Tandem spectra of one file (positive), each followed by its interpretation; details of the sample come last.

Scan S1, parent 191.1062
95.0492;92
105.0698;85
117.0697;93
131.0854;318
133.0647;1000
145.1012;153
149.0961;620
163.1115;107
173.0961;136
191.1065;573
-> Ion formula C12H15O2+; adduct and structure open. (p = 1.00). Elutes at 207 s.
Peak assignments: 191.1065 precursor | 173.0961 C12H13O+ loss of H2O | 163.1115 C11H15O+ loss of CO | 149.0961 C10H13O+ loss of C2H2O | 145.1012 C11H13+ loss of CH2O2 | 133.0647 C9H9O+ loss of C3H6O | 131.0854 C10H11+ loss of C2H4O2 | 117.0697 C9H9+ loss of C3H6O2 | 105.0698 C8H9+ loss of C4H6O2 | 95.0492 C6H7O+ loss of C6H8O

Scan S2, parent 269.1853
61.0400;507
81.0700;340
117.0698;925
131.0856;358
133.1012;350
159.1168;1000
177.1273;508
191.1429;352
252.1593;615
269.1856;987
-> Best ion formula, uncertain: C14H25N2O3+. (p = 0.69). Elutes at 191 s.
Peak assignments: 269.1856 precursor | 252.1593 C14H22NO3+ loss of NH3 | 191.1429 C13H19O+ loss of CH6N2O2 | 177.1273 C12H17O+ loss of C2H8N2O2 | 159.1168 C12H15+ | 133.1012 C10H13+ | 131.0856 C10H11+ | 117.0698 C9H9+ | 81.0700 C6H9+

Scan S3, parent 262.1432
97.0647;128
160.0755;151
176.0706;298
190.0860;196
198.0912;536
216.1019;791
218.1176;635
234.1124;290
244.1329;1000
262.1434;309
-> Ion formula C15H20NO3+; adduct and structure open. (p = 0.99). Elutes at 197 s.
Peak assignments: 262.1434 precursor | 244.1329 C15H18NO2+ loss of H2O | 234.1124 C13H16NO3+ loss of C2H4 | 218.1176 C13H16NO2+ loss of C2H4O | 216.1019 C13H14NO2+ loss of C2H6O | 198.0912 C13H12NO+ loss of C2H8O2 | 190.0860 C11H12NO2+ loss of C4H8O | 176.0706 C10H10NO2+ loss of C5H10O | 160.0755 C10H10NO+ | 97.0647 C6H9O+

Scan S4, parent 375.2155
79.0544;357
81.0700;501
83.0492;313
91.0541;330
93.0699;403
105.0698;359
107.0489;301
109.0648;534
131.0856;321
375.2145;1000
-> Ion formula C22H31O5+; adduct and structure open. (p = 1.00). Elutes at 192 s.
Peak assignments: 375.2145 precursor | 131.0856 C10H11+ | 109.0648 C7H9O+ | 107.0489 C7H7O+ | 105.0698 C8H9+ | 93.0699 C7H9+ | 91.0541 C7H7+ | 83.0492 C5H7O+ | 81.0700 C6H9+ | 79.0544 C6H7+

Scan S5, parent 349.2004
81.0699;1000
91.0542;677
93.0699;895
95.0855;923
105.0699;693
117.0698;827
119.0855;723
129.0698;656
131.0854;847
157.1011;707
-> Not annotated. Elutes at 199 s.

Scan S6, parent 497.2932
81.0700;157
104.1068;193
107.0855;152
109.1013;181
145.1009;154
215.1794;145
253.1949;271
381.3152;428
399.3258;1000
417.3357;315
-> Ion formula C27H45O6S+; adduct and structure open. (p = 1.00). Elutes at 192 s.
Peak assignments: 417.3357 C27H45O3+ loss of SO3 | 399.3258 C27H43O2+ loss of H2O4S | 253.1949 C19H25+ | 215.1794 C16H23+ | 145.1009 C11H13+ | 109.1013 C8H13+ | 107.0855 C8H11+ | 81.0700 C6H9+

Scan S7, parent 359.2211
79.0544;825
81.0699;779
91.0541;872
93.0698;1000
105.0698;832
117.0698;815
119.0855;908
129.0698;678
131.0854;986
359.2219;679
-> Likely formula C22H30O4 ([M+H]+, ion C22H31O4+). (p = 0.94). Elutes at 193 s.
Candidates for C22H30O4 [M+H]+, with the chance of each: Canrenoic acid, CC12CCC(=O)C=C1C=CC1C2CCC2(C)C1CCC2(O)CCC(=O)O: 23% | 13-epi-13-J4-NeuroP, CCC1C(=O)C=CC1C=CC(O)CC=CCC=CCC=CCCC(=O)O: 4% | none of these: 73%
Peak assignments: 359.2219 precursor | 131.0854 C10H11+ | 129.0698 C10H9+ | 119.0855 C9H11+ | 117.0698 C9H9+ | 105.0698 C8H9+ | 93.0698 C7H9+ | 91.0541 C7H7+ | 81.0699 C6H9+ | 79.0544 C6H7+

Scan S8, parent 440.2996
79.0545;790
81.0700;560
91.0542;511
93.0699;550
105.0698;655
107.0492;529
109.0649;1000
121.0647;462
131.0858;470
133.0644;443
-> Likely formula C24H38O6 ([M+NH4]+, ion C24H42NO6+). (p = 0.92). Elutes at 202 s.
Peak assignments: 133.0644 C9H9O+ | 131.0858 C10H11+ | 121.0647 C8H9O+ | 109.0649 C7H9O+ | 107.0492 C7H7O+ | 105.0698 C8H9+ | 93.0699 C7H9+ | 91.0542 C7H7+ | 81.0700 C6H9+ | 79.0545 C6H7+

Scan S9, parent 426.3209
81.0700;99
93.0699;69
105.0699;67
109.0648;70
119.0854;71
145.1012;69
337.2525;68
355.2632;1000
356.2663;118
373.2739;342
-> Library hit: cholic acid; C24H40O5; [M+NH4]+; CC(CCC(=O)O)C1CCC2C3C(O)CC4CC(O)CCC4(C)C3CC(O)C12C. Elutes at 207 s.
Peak assignments: 373.2739 C24H37O3+ loss of 2 H2O + NH3 | 355.2632 C24H35O2+ loss of H9NO3 | 337.2525 C24H33O+ loss of H11NO4 | 145.1012 C11H13+ | 119.0854 C9H11+ | 105.0699 C8H9+ | 93.0699 C7H9+ | 81.0700 C6H9+

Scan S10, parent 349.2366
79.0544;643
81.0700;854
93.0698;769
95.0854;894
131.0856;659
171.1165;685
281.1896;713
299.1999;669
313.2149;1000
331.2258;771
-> Ion formula C21H33O4+; adduct and structure open. (p = 1.00). Elutes at 200 s.
Candidates for C21H34O5 [M+H-H2O]+, with the chance of each: CCC=CCC(O)C=CC1C(O)CC(O)C1CC=CCCCC(=O)OC (in silico): 12% | CCCCCC(O)C=CC1C(O)CC2OC(=CCCCC(=O)OC)CC21: 4% | CCC=CCC=CCC1C(O)CC(O)C1C=CC(O)CCCC(=O)OC: 4% | none of these: 80%
Peak assignments: 331.2258 C21H31O3+ loss of H2O | 313.2149 C21H29O2+ loss of 2 H2O | 299.1999 C20H27O2+ loss of CH6O2 | 281.1896 C20H25O+ loss of CH8O3 | 171.1165 C13H15+ | 131.0856 C10H11+ | 95.0854 C7H11+ | 93.0698 C7H9+ | 81.0700 C6H9+ | 79.0544 C6H7+

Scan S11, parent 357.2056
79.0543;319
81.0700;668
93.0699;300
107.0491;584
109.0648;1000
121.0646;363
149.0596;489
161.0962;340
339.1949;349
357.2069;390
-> Ion formula C22H29O4+; adduct and structure open. (p = 0.94). Elutes at 201 s.
Peak assignments: 357.2069 precursor | 339.1949 C22H27O3+ loss of H2O | 161.0962 C11H13O+ | 149.0596 C9H9O2+ | 121.0646 C8H9O+ | 109.0648 C7H9O+ | 107.0491 C7H7O+ | 93.0699 C7H9+ | 81.0700 C6H9+ | 79.0543 C6H7+

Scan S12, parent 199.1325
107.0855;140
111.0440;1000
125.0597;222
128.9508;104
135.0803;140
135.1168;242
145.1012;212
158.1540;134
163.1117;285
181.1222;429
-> Ion formula C11H19O3+; adduct and structure open. (p = 1.00). Elutes at 196 s.
Peak assignments: 181.1222 C11H17O2+ loss of H2O | 163.1117 C11H15O+ loss of 2 H2O | 145.1012 C11H13+ loss of 3 H2O | 135.1168 C10H15+ loss of CH2O2 + H2O | 135.0803 C9H11O+ loss of C2H8O2 | 125.0597 C7H9O2+ loss of C4H10O | 111.0440 C6H7O2+ loss of C5H12O | 107.0855 C8H11+ loss of C3H8O3

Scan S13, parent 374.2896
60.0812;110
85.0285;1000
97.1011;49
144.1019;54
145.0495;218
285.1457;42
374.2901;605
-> Fragments are those of a acylcarnitine. Mass fits CAR 13:0;O, C20H39NO5, as [M+H]+. Elutes at 199 s.
Peak assignments: 374.2901 precursor | 145.0495 C6H9O4+ | 144.1019 C7H14NO2+ | 97.1011 C7H13+ | 85.0285 C4H5O2+ | 60.0812 C3H10N+

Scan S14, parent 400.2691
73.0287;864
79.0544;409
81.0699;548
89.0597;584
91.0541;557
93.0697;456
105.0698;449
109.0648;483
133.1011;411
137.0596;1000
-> Likely formula C21H34O6 ([M+NH4]+, ion C21H38NO6+). (p = 0.92). Elutes at 198 s.
Peak assignments: 137.0596 C8H9O2+ | 133.1011 C10H13+ | 109.0648 C7H9O+ | 105.0698 C8H9+ | 93.0697 C7H9+ | 91.0541 C7H7+ | 81.0699 C6H9+ | 79.0544 C6H7+ | 73.0287 C3H5O2+

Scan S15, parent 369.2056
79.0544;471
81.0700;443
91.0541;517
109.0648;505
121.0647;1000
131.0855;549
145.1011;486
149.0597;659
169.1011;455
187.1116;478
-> Ion formula C23H29O4+; adduct and structure open. (p = 0.92). Elutes at 205 s.
Peak assignments: 187.1116 C13H15O+ | 169.1011 C13H13+ | 149.0597 C9H9O2+ | 145.1011 C11H13+ | 131.0855 C10H11+ | 121.0647 C8H9O+ | 109.0648 C7H9O+ | 91.0541 C7H7+ | 81.0700 C6H9+ | 79.0544 C6H7+

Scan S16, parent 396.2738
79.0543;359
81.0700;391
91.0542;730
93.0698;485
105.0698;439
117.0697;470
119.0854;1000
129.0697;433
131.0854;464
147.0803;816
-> Likely formula C22H34O5 ([M+NH4]+, ion C22H38NO5+). (p = 0.86). Elutes at 205 s.
Peak assignments: 147.0803 C10H11O+ | 131.0854 C10H11+ | 129.0697 C10H9+ | 119.0854 C9H11+ | 117.0697 C9H9+ | 105.0698 C8H9+ | 93.0698 C7H9+ | 91.0542 C7H7+ | 81.0700 C6H9+ | 79.0543 C6H7+

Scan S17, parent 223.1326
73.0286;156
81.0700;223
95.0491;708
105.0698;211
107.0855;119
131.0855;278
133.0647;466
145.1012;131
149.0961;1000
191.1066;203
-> Ion formula C13H19O3+; adduct and structure open. (p = 1.00). Elutes at 207 s.
Peak assignments: 191.1066 C12H15O2+ loss of CH4O | 149.0961 C10H13O+ loss of C3H6O2 | 145.1012 C11H13+ loss of C2H6O3 | 133.0647 C9H9O+ loss of C4H10O2 | 131.0855 C10H11+ loss of C3H8O3 | 107.0855 C8H11+ | 105.0698 C8H9+ | 95.0491 C6H7O+ | 81.0700 C6H9+ | 73.0286 C3H5O2+

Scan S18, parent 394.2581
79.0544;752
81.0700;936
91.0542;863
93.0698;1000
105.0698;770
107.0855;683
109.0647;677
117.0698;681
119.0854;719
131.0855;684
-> Ion formula C22H36NO5+; adduct and structure open. (p = 1.00). Elutes at 195 s.
Peak assignments: 131.0855 C10H11+ | 119.0854 C9H11+ | 117.0698 C9H9+ | 109.0647 C7H9O+ | 107.0855 C8H11+ | 105.0698 C8H9+ | 93.0698 C7H9+ | 91.0542 C7H7+ | 81.0700 C6H9+ | 79.0544 C6H7+

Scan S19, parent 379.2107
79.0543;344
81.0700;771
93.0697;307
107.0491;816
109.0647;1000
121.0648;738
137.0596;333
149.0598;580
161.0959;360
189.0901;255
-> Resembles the [M+H]+ spectrum of 4-acetyloxy-8-(3-oxo-2-pent-2-enylcyclopenten-1-yl)octanoic acid (CCC=CCC1=C(CCCCC(CCC(=O)O)OC(C)=O)CCC1=O, m/z 351.2166); the precursor differs by +CO. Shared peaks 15, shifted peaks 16. That gives C21H30O6 ([M+H]+). The link is tentative. Elutes at 193 s.
Peak assignments: 189.0901 C12H13O2+ | 161.0959 C11H13O+ | 149.0598 C9H9O2+ | 137.0596 C8H9O2+ | 121.0648 C8H9O+ | 109.0647 C7H9O+ | 107.0491 C7H7O+ | 93.0697 C7H9+ | 81.0700 C6H9+ | 79.0543 C6H7+

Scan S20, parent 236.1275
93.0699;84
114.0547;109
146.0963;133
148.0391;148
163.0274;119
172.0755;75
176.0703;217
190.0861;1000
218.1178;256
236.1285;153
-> Likely formula C13H17NO3 ([M+H]+, ion C13H18NO3+). (p = 0.96). Elutes at 197 s.
Peak assignments: 236.1285 precursor | 218.1178 C13H16NO2+ loss of H2O | 190.0861 C11H12NO2+ loss of C2H6O | 176.0703 C10H10NO2+ loss of C3H8O | 172.0755 C11H10NO+ loss of C2H8O2 | 148.0391 C8H6NO2+ loss of C5H12O | 146.0963 C10H12N+ loss of C3H6O3 | 114.0547 C5H8NO2+ | 93.0699 C7H9+

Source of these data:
Source given for the study: environmental samples
Mass spectrometer: Q Exactive
Preparation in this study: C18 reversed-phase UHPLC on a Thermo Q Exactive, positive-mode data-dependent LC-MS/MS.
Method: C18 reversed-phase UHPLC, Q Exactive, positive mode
Study: EMP 500 Metabolomics
Keywords: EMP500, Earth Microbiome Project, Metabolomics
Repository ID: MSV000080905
